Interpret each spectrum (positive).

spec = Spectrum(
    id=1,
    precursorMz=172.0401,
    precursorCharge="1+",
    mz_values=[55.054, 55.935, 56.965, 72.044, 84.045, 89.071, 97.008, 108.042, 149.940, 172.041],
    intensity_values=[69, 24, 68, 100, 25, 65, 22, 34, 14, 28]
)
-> The ion is C5H11NNaO2S+. This ion alone may not settle the call. Retention time: 1.7 min.
Peaks:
  55.054 = C4H7+ (loss of CH4NNaO2S)
  72.044 = C3H6NO+ (loss of C2H5NaOS)
  84.045 = C4H6NO+ (loss of CH5NaOS)
  97.008 = C3H6NaS+ (loss of C2H5NO2)
  108.042 = C4H7NNaO+ (loss of CH4OS)
  172.041 = precursor

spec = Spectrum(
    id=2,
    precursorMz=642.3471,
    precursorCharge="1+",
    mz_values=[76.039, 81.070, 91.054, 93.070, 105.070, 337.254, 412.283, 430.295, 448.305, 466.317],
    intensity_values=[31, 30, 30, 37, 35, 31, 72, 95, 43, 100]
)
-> C32H52NO12+; most likely C32H51NO12 as [M+H]+. No structure assigned. Class: Steroids and steroid derivatives. Retention time: 7.9 min.
Candidates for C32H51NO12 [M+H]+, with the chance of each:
  CC(CCC(=O)NCC(=O)O)C1CCC2C3C(O)CC4CC(OC5OC(C(=O)O)C(O)C(O)C5O)CCC4(C)C3CC(O)C12C (7%)
  CC(CCC(=O)NCC(=O)O)C1CCC2C3CCC4CC(OC5OC(C(=O)O)C(O)C(O)C5O)CC(O)C4(C)C3CC(O)C12C (6%)
  CC(CCC(=O)NCC(=O)O)C1CCC2C3C(OC4OC(C(=O)O)C(O)C(O)C4O)C(O)C4CC(O)CCC4(C)C3CCC12C (in silico) (4%)
  CC(CCC(=O)NCC(=O)O)C1CCC2C3C(O)C(OC4OC(C(=O)O)C(O)C(O)C4O)C4CC(O)CCC4(C)C3CCC12C (in silico) (4%)
  other (79%)
Peaks:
  76.039 = C2H6NO2+
  81.070 = C6H9+
  91.054 = C7H7+
  93.070 = C7H9+
  105.070 = C8H9+
  337.254 = C24H33O+
  412.283 = C26H38NO3+
  430.295 = C26H40NO4+
  448.305 = C26H42NO5+ (loss of C6H10O7)
  466.317 = C26H44NO6+ (loss of C6H8O6)

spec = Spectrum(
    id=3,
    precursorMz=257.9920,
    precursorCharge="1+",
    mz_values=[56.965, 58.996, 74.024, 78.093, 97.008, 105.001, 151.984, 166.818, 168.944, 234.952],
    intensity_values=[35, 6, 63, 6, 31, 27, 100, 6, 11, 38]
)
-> C6H12NO4S3+; most likely C6H11NO4S3 as [M+H]+. No structure assigned. Retention time: 3.4 min.
Candidates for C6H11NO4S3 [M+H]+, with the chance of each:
  NC(CSSSCCC(=O)O)C(=O)O (in silico) (14%)
  NC(CSSCC(S)C(=O)O)C(=O)O (in silico) (3%)
  other (83%)
Peaks:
  58.996 = C2H3S+ (loss of C4H9NO4S2)
  74.024 = C2H4NO2+ (loss of C4H8O2S3)
  105.001 = C3H5O2S+ (loss of C3H7NO2S2)
  151.984 = C3H6NO2S2+ (loss of C3H6O2S)
  168.944 = C3H5O2S3+ (loss of C3H7NO2)

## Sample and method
Organism: Homo sapiens
MS platform: Q Exactive
Material: plasma
Clinical group: first episode psychosis
Data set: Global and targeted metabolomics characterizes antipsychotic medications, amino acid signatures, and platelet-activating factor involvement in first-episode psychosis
